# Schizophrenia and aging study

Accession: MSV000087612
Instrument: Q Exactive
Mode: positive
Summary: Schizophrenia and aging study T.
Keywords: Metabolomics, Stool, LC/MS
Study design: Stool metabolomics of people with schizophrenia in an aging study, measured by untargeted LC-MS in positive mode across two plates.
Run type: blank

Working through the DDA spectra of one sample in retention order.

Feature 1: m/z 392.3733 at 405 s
57.0703 | 334 C4H9+; 59.0497 | 116 C3H7O+; 71.0858 | 398 C5H11+; 85.1012 | 222 C6H13+; 87.0441 | 180 C4H7O2+; 89.0597 | 999; 90.0632 | 74; 95.0858 | 72 C7H11+;
97.0649 | 106 C6H9O+; 113.0598 | 79 C6H9O2+; 113.0964 | 75 C7H13O+; 133.0862 | 464; 149.0235 | 788; 150.0268 | 241; 151.0967 | 186 C6H15O4+; 175.0966 | 107;
184.8897 | 113; 195.1232 | 736
Assignment: C22H50NO4+; most likely C22H46O4 as [M+NH4]+. No structure assigned. Estimated probability 0.90.
Possible structures for C22H46O4 [M+NH4]+ (probability): 2-[2-(2-hexadecoxyethoxy)ethoxy]ethanol, CCCCCCCCCCCCCCCCOCCOCCOCCO (52%) | 2-[2-[2-(2-hexyldecoxy)ethoxy]ethoxy]ethanol, CCCCCCCCC(CCCCCC)COCCOCCOCCO (4%) | CC(C)CCCCCCCCCCCCCOCCOCCOCCO (in silico) (3%) | not listed (41%)

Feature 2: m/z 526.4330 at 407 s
69.0701 | 76 C5H9+; 89.0597 | 999; 89.9231 | 56; 95.0855 | 104 C7H11+; 98.8889 | 52; 123.0803 | 73 C8H11O+; 123.1166 | 54 C9H15+; 128.0146 | 57;
133.0861 | 552; 133.1710 | 55; 157.0854 | 69 C8H13O3+; 177.1120 | 76; 179.9182 | 52; 228.0985 | 62; 327.2014 | 237 C14H31O8+; 328.2056 | 55;
335.2216 | 69; 405.2738 | 59
Assignment: C27H60NO8+; most likely C27H56O8 as [M+NH4]+. No structure assigned. Class: Organooxygen compounds. Estimated probability 0.92.
Possible structures for C27H56O8 [M+NH4]+ (probability): CCCCCCCCCCCCCOCCOCCOCCOCCOCCOCCOCCO (19%) | CCCCCCCCCCCC(C)OCCOCCOCCOCCOCCOCCOCCO (in silico) (10%) | not listed (71%)

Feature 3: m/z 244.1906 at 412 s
67.0545 | 237 C5H7+; 69.0702 | 214 C5H9+; 79.0544 | 169 C6H7+; 81.0700 | 663 C6H9+; 83.0856 | 349 C6H11+; 93.0699 | 232 C7H9+; 95.0855 | 375 C7H11+; 97.1012 | 226 C7H13+;
107.0855 | 320 C8H11+; 107.9669 | 352; 121.1013 | 381 C9H13+; 133.1013 | 272; 163.1480 | 381 C12H19+ loss of CH7NO3; 173.1326 | 262 C13H17+ loss of H9NO3; 180.1749 | 335 C12H22N+ loss of CH2O2 + H2O; 181.1589 | 212 C12H21O+ loss of CH5NO2;
209.1538 | 314 C13H21O2+ loss of H2O + NH3; 226.1801 | 999 C13H24NO2+ loss of H2O
Assignment: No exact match. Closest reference: Brassylic acid, O=C(O)CCCCCCCCCCCC(=O)O ([M+H]+ 245.1747), shifted by -0.9840 (+HN -O). Formula C13H25NO3, [M+H]+. The link is tentative.

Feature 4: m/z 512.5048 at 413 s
57.0703 | 87 C4H9+; 70.0655 | 62 C4H8N+; 71.0858 | 51 C5H11+; 85.1012 | 67 C6H13+; 88.0757 | 184 C4H10NO+; 89.0597 | 97; 95.0855 | 44 C7H11+; 102.0914 | 152 C5H12NO+;
109.1013 | 60 C8H13+; 228.2318 | 85 C14H30NO+; 256.2634 | 999 C16H34NO+; 257.2667 | 224; 274.2740 | 68 C16H36NO2+; 283.2630 | 851 C18H35O2+; 284.2667 | 209; 311.2944 | 60 C20H39O2+;
512.5042 | 301 precursor
Assignment: Ion formula C32H66NO3+; adduct and structure open. Estimated probability 0.99.

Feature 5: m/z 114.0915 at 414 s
54.0343 | 28 C3H4N+ loss of C3H8O; 55.0547 | 51 C4H7+ loss of C2H5NO; 56.0499 | 81 C3H6N+ loss of C3H6O; 59.0370 | 41; 69.0451 | 30; 69.0702 | 55 C5H9+ loss of CH3NO; 70.0654 | 111 C4H8N+ loss of C2H4O; 71.0294 | 25;
72.0811 | 244 C4H10N+ loss of C2H2O; 73.0763 | 237; 74.0603 | 24 C3H8NO+ loss of C3H4; 79.0544 | 81 C6H7+ loss of H2O + NH3; 83.0605 | 204; 95.0605 | 35; 96.0808 | 102 C6H10N+ loss of H2O; 97.0649 | 43 C6H9O+ loss of NH3;
97.0761 | 74; 114.0915 | 999 precursor
Assignment: Ion formula C6H12NO+; adduct and structure open. Estimated probability 0.96.

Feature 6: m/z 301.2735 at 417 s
57.0340 | 42 C3H5O+; 57.0704 | 999 C4H9+; 59.0496 | 195 C3H7O+; 69.0702 | 104 C5H9+; 71.0858 | 768 C5H11+; 75.0443 | 140 C3H7O2+; 85.1012 | 513 C6H13+; 90.9767 | 57;
95.0856 | 48 C7H11+; 97.0647 | 144 C6H9O+; 99.0441 | 55 C5H7O2+; 101.0597 | 54 C5H9O2+; 113.0598 | 45 C6H9O2+; 115.0755 | 129 C6H11O2+; 121.1015 | 43 C9H13+; 162.9070 | 55
Assignment: C18H37O3+; most likely C18H36O3 as [M+H]+. No structure assigned. Estimated probability 0.88.

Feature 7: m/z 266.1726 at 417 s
57.0703 | 222 C4H9+; 60.0447 | 92 C2H6NO+; 69.0702 | 217 C5H9+; 81.0700 | 130 C6H9+; 83.0857 | 223 C6H11+; 85.1012 | 73 C6H13+; 90.9766 | 513; 93.0698 | 74 C7H9+;
95.0856 | 132 C7H11+; 97.1014 | 109 C7H13+; 98.9841 | 639; 109.1012 | 167 C8H13+; 111.0805 | 83 C7H11O+; 121.1013 | 114 C9H13+; 158.9642 | 89; 226.2529 | 178;
250.1801 | 310; 266.1727 | 999 precursor
Assignment: Ion formula C13H25NNaO3+; adduct and structure open. Another ion of the same compound would help confirm this. Estimated probability 0.94.

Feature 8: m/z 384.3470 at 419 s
55.0547 | 208 C4H7+; 57.0703 | 526 C4H9+; 69.0702 | 608 C5H9+; 71.0858 | 347 C5H11+; 81.0700 | 416 C6H9+; 83.0856 | 570 C6H11+; 85.1012 | 210 C6H13+; 95.0855 | 451 C7H11+;
97.1012 | 708 C7H13+; 100.0756 | 220 C5H10NO+; 109.1012 | 373 C8H13+; 111.1169 | 283 C8H15+; 121.1013 | 273 C9H13+; 135.1170 | 326 C10H15+; 149.1326 | 234 C11H17+; 321.3150 | 306 C22H41O+ loss of CH5NO2;
338.3418 | 999 C22H44NO+ loss of CH2O2; 339.3449 | 310
Assignment: C23H46NO3+; most likely C23H45NO3 as [M+H]+. No structure assigned. Estimated probability 0.98.

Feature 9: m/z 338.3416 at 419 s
55.0547 | 317 C4H7+; 57.0703 | 601 C4H9+; 69.0702 | 787 C5H9+; 71.0857 | 408 C5H11+; 81.0700 | 539 C6H9+; 83.0856 | 865 C6H11+; 85.1012 | 212 C6H13+; 95.0856 | 615 C7H11+;
97.1013 | 820 C7H13+; 109.1013 | 529 C8H13+; 111.1170 | 277 C8H15+; 114.0915 | 270 C6H12NO+; 121.1015 | 323 C9H13+; 123.1170 | 375 C9H15+; 135.1170 | 322 C10H15+; 303.3051 | 249 C22H39+ loss of H2O + NH3;
321.3149 | 299 C22H41O+ loss of NH3; 338.3420 | 999 precursor
Assignment: Ion formula C22H44NO+; adduct and structure open. Estimated probability 1.00.

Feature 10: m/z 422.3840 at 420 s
57.0704 | 999 C4H9+; 59.0496 | 479 C3H7O+; 71.0858 | 939 C5H11+; 85.1013 | 675 C6H13+; 86.1046 | 51; 89.0597 | 168; 97.1012 | 44 C7H13+; 99.1168 | 95 C7H15+;
103.0754 | 45 C5H11O2+; 113.1325 | 47 C8H17+; 117.0912 | 144 C6H13O2+; 133.0863 | 61; 149.0234 | 41; 195.1232 | 59 C8H19O5+; 227.2369 | 53 C15H31O+; 285.2788 | 57;
405.3572 | 49 C23H49O5+ loss of NH3
Assignment: C23H52NO5+; most likely C23H48O5 as [M+NH4]+. No structure assigned. Estimated probability 0.98.
Possible structures for C23H48O5 [M+NH4]+ (probability): CCCCCCCCCCCCOCC(C)OCC(C)OCC(C)OCCO (in silico) (14%) | CCCCCCCCCCCCOCC(C)OCC(C)OCCOCC(C)O (in silico) (3%) | not listed (83%)

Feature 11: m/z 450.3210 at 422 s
57.0704 | 212 C4H9+; 69.0702 | 98 C5H9+; 71.0494 | 90 C4H7O+; 71.0858 | 296 C5H11+; 81.0700 | 75 C6H9+; 83.0857 | 87 C6H11+; 85.1013 | 144 C6H13+; 89.0597 | 335;
90.9766 | 106; 95.0856 | 87 C7H11+; 97.0648 | 87 C6H9O+; 123.1170 | 81 C9H15+; 133.0863 | 175; 141.1276 | 999 C9H17O+; 142.1310 | 76; 149.0235 | 344 C8H5O3+;
239.1494 | 136; 283.2631 | 118 C18H35O2+
Assignment: Ion formula C26H44NO5+; adduct and structure open. Estimated probability 0.98.

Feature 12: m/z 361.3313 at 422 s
57.0703 | 999 C4H9+; 58.0737 | 56; 59.0496 | 464 C3H7O+; 71.0858 | 913 C5H11+; 72.0891 | 50; 85.1012 | 620 C6H13+; 90.9766 | 191; 117.0911 | 72 C6H13O2+;
158.9641 | 100
Assignment: Ion formula C21H45O4+; adduct and structure open. Estimated probability 1.00.

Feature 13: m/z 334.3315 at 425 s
57.0703 | 682 C4H9+; 59.0496 | 999 C3H7O+; 71.0858 | 650 C5H11+; 72.0892 | 41; 85.1012 | 425 C6H13+; 97.0648 | 42 C6H9O+; 99.1169 | 46 C7H15+; 117.0911 | 148 C6H13O2+;
135.1018 | 95 C6H15O3+
Assignment: C19H44NO3+; most likely C19H40O3 as [M+NH4]+. No structure assigned. Estimated probability 0.96.

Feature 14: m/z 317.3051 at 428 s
57.0703 | 664 C4H9+; 59.0496 | 999 C3H7O+; 71.0858 | 609 C5H11+; 85.1012 | 392 C6H13+; 117.0911 | 100 C6H13O2+
Assignment: C19H41O3+; most likely C19H40O3 as [M+H]+. No structure assigned. Estimated probability 0.98.

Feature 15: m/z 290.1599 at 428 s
91.8892 | 95; 95.0859 | 124 C7H11+; 97.0648 | 301 C6H9O+; 101.0599 | 306 C5H9O2+; 109.0651 | 262 C7H9O+; 109.1015 | 99 C8H13+; 111.0444 | 165 C6H7O2+; 113.0600 | 161 C6H9O2+;
115.0755 | 125 C6H11O2+; 121.1016 | 189 C9H13+; 123.0809 | 232 C8H11O+; 127.0756 | 351 C7H11O2+; 139.1122 | 179 C9H15O+; 167.1070 | 198 C10H15O2+; 169.0860 | 999 C9H13O3+; 227.1282 | 261 C12H19O4+ loss of CH5NO2;
255.1230 | 146 C13H19O5+ loss of H2O + NH3; 273.1338 | 150 C13H21O6+ loss of NH3
Assignment: Ion formula C13H24NO6+; adduct and structure open. Estimated probability 0.98.

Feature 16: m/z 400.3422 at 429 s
57.0704 | 42 C4H9+; 95.0857 | 54 C7H11+; 106.0863 | 108; 116.0707 | 999 C5H10NO2+; 117.0741 | 57; 134.0814 | 179 C5H12NO3+; 345.2428 | 52
Assignment: Level 3: related to the [M+H]+ ion of a known compound, CCCCCCCCCCCCCCCCCC(=O)NC(C(=O)O)C(C)C, with +O (+15.9949 Da). Ion C23H46NO4+, neutral C23H45NO4. The formula is firmer than the structure.

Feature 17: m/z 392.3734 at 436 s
57.0341 | 62 C3H5O+; 57.0704 | 927 C4H9+; 59.0496 | 773 C3H7O+; 69.0702 | 67 C5H9+; 71.0858 | 999 C5H11+; 72.0893 | 66; 83.0857 | 60 C6H11+; 85.1013 | 572 C6H13+;
89.0597 | 373; 97.0647 | 104 C6H9O+; 101.0599 | 73 C5H9O2+; 113.1327 | 70 C8H17+; 117.0911 | 255 C6H13O2+; 133.0861 | 129; 149.0234 | 243; 151.0965 | 166 C6H15O4+;
193.1440 | 65 C9H21O4+; 195.1232 | 150
Assignment: C22H50NO4+; most likely C22H46O4 as [M+NH4]+. No structure assigned. Estimated probability 0.92.
Possible structures for C22H46O4 [M+NH4]+ (probability): CCCCCCCCCCCCCOCC(C)OCC(C)OCC(C)O (in silico) (10%) | not listed (90%)

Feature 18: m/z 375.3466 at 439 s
57.0340 | 56 C3H5O+; 57.0703 | 999 C4H9+; 58.0737 | 54; 59.0496 | 572 C3H7O+; 69.0701 | 55 C5H9+; 71.0858 | 939 C5H11+; 72.0891 | 61; 85.1012 | 542 C6H13+;
86.1047 | 47; 90.9767 | 82; 117.0911 | 106 C6H13O2+; 149.0234 | 233
Assignment: C22H47O4+; most likely C22H46O4 as [M+H]+. No structure assigned. Estimated probability 0.97.
Possible structures for C22H46O4 [M+H]+ (probability): 2-[2-[2-(11-methyldodecoxy)propoxy]propoxy]propan-1-ol, CC(C)CCCCCCCCCCOC(C)COC(C)COC(C)CO (9%) | CCCCCCCCCCCCCOCC(C)OCC(C)OCC(C)O (in silico) (7%) | not listed (84%)

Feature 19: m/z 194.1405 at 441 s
59.0608 | 376 C2H7N2+; 70.0654 | 413 C4H8N+; 89.0598 | 513; 109.0761 | 440 C6H9N2+ loss of C3H7N3; 110.0714 | 556 C5H8N3+ loss of C4H8N2; 111.0918 | 799 C6H11N2+ loss of C3H5N3; 112.0870 | 841 C5H10N3+ loss of C4H6N2; 114.1025 | 352 C5H12N3+ loss of C4H4N2;
123.0664 | 400 C5H7N4+ loss of C4H9N; 124.0872 | 507 C6H10N3+ loss of C3H6N2; 135.0444 | 350; 136.0873 | 997 C7H10N3+ loss of C2H6N2; 138.1030 | 342 C7H12N3+ loss of C2H4N2; 149.0822 | 340 C7H9N4+ loss of C2H7N; 151.0979 | 668 C7H11N4+ loss of C2H5N; 153.1135 | 766 C7H13N4+ loss of C2H3N;
177.1139 | 418; 194.1404 | 999 precursor
Assignment: Ion formula C9H16N5+; adduct and structure open. Estimated probability 0.99.

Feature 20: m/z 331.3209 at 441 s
57.0704 | 999 C4H9+; 59.0496 | 171 C3H7O+; 71.0858 | 922 C5H11+; 78.0371 | 72; 81.0700 | 75 C6H9+; 83.0856 | 68 C6H11+; 85.1013 | 528 C6H13+; 86.1045 | 67;
90.9767 | 108; 97.0648 | 87 C6H9O+; 97.1011 | 65 C7H13+; 101.0597 | 98 C5H9O2+; 109.0650 | 120; 113.0597 | 80; 115.0754 | 67 C6H11O2+; 123.0806 | 123;
149.0599 | 89; 169.0863 | 214
Assignment: C20H43O3+; most likely C20H42O3 as [M+H]+. No structure assigned. Estimated probability 0.91.

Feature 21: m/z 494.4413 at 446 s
57.0340 | 49 C3H5O+; 57.0703 | 999 C4H9+; 59.0496 | 702 C3H7O+; 71.0858 | 887 C5H11+; 72.0891 | 50; 85.1012 | 619 C6H13+; 97.1012 | 44 C7H13+; 99.1168 | 79 C7H15+;
113.1326 | 51 C8H17+; 117.0911 | 247 C6H13O2+; 227.2368 | 102 C15H31O+; 285.2786 | 116
Assignment: C27H60NO6+; most likely C27H56O6 as [M+NH4]+. No structure assigned. Class: Organooxygen compounds. Estimated probability 0.99.
Possible structures for C27H56O6 [M+NH4]+ (probability): CCCCCCCCCCCCOCC(C)OCC(C)OCC(C)OCC(C)OCC(C)O (in silico) (19%) | CCCCCCCCCCCCOC(C)COC(C)COC(C)COC(C)COC(C)CO (12%) | not listed (69%)

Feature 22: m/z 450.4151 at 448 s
57.0340 | 73 C3H5O+; 57.0703 | 999 C4H9+; 58.0737 | 51; 59.0496 | 728 C3H7O+; 69.0702 | 50 C5H9+; 71.0858 | 984 C5H11+; 72.0891 | 75; 85.1012 | 695 C6H13+;
97.0648 | 44 C6H9O+; 97.1010 | 45 C7H13+; 99.1168 | 106 C7H15+; 113.1324 | 46 C8H17+; 117.0911 | 204 C6H13O2+; 127.1483 | 49 C9H19+; 239.1486 | 42; 251.1857 | 43 C12H27O5+;
433.3875 | 77
Assignment: C25H56NO5+; most likely C25H52O5 as [M+NH4]+. No structure assigned. Estimated probability 0.92.
Possible structures for C25H52O5 [M+NH4]+ (probability): CCCCCCCCCCCCCOCC(C)OCC(C)OCC(C)OCC(C)O (in silico) (19%) | not listed (81%)

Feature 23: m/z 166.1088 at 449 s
124.0871 | 212 C6H10N3+ loss of CH2N2; 125.0824 | 999 C5H9N4+ loss of C2H3N; 149.0234 | 61; 166.1087 | 50 precursor
Assignment: Ion formula C7H12N5+; adduct and structure open. Estimated probability 1.00.

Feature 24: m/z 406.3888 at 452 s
57.0339 | 50 C3H5O+; 57.0703 | 919 C4H9+; 59.0496 | 477 C3H7O+; 71.0858 | 999 C5H11+; 72.0892 | 54; 85.1012 | 679 C6H13+; 86.1046 | 60; 97.1012 | 62 C7H13+;
99.1168 | 55 C7H15+; 117.0913 | 118 C6H13O2+; 195.1232 | 42
Assignment: C23H52NO4+; most likely C23H48O4 as [M+NH4]+. No structure assigned. Estimated probability 0.96.
Possible structures for C23H48O4 [M+NH4]+ (probability): CCCCCCCCCCCCCCOCC(C)OCC(C)OCC(C)O (48%) | 2-[2-(2-tetradecoxypropoxy)propoxy]propan-1-ol, CCCCCCCCCCCCCCOC(C)COC(C)COC(C)CO (4%) | not listed (48%)

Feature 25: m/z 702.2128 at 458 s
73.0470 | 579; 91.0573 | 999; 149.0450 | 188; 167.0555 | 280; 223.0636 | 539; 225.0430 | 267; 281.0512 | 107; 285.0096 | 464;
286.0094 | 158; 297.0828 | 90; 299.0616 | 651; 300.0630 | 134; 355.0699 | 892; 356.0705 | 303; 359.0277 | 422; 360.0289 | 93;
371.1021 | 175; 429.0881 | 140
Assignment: No confident match or formula.

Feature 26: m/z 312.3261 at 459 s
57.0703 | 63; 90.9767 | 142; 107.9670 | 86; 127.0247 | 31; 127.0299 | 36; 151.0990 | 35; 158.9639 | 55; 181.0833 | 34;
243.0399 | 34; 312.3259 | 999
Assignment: Unknown.

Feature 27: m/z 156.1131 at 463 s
59.0609 | 117 C2H7N2+ loss of C5H7NO; 69.0450 | 351 C3H5N2+ loss of C4H9NO; 70.0654 | 266 C4H8N+ loss of C3H6N2O; 72.0811 | 180 C4H10N+ loss of C3H4N2O; 85.0761 | 135 C4H9N2+ loss of C3H5NO; 87.0554 | 209 C3H7N2O+ loss of C4H7N; 87.0918 | 145 C4H11N2+ loss of C3H3NO; 97.0761 | 325 C5H9N2+ loss of C2H5NO;
98.0966 | 155 C6H12N+ loss of CH2N2O; 110.0714 | 999 C5H8N3+ loss of C2H6O; 111.0918 | 296 C6H11N2+ loss of CH3NO; 112.0871 | 199 C5H10N3+ loss of C2H4O; 113.1075 | 100 C6H13N2+ loss of HNCO; 114.1027 | 309 C5H12N3+ loss of C2H2O; 138.1029 | 233 C7H12N3+ loss of H2O; 139.1233 | 131;
140.1185 | 147; 156.1130 | 158 precursor
Assignment: C7H14N3O+; most likely C7H13N3O as [M+H]+. No structure assigned. Estimated probability 0.84.

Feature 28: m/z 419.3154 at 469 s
57.0703 | 215 C4H9+; 71.0858 | 418 C5H11+; 85.1012 | 244 C6H13+; 149.0234 | 999 C8H5O3+; 150.0268 | 82
Assignment: Formula C26H42O4 ([M+H]+), rings plus double bonds: 6. No structure assigned.

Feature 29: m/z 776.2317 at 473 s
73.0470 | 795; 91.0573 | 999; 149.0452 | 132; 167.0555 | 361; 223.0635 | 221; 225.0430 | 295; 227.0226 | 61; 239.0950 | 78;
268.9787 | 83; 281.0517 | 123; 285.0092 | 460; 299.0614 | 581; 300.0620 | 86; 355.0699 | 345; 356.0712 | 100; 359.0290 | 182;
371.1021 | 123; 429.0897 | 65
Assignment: No annotation.

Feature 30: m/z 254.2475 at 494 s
55.0547 | 129 C4H7+; 57.0703 | 135 C4H9+; 60.0448 | 205 C2H6NO+; 69.0702 | 346 C5H9+; 71.0859 | 83 C5H11+; 83.0856 | 312 C6H11+; 85.1011 | 73 C6H13+; 87.0441 | 64;
89.0597 | 32; 97.1012 | 187 C7H13+; 111.1169 | 146 C8H15+; 125.1329 | 75 C9H17+; 133.0863 | 24; 195.2110 | 26 C14H27+ loss of C2H5NO; 212.2375 | 425 C14H30N+ loss of C2H2O; 213.2410 | 72;
239.1487 | 26; 254.2478 | 999 precursor
Assignment: C16H32NO+; most likely C16H31NO as [M+H]+. No structure assigned. Estimated probability 0.81.
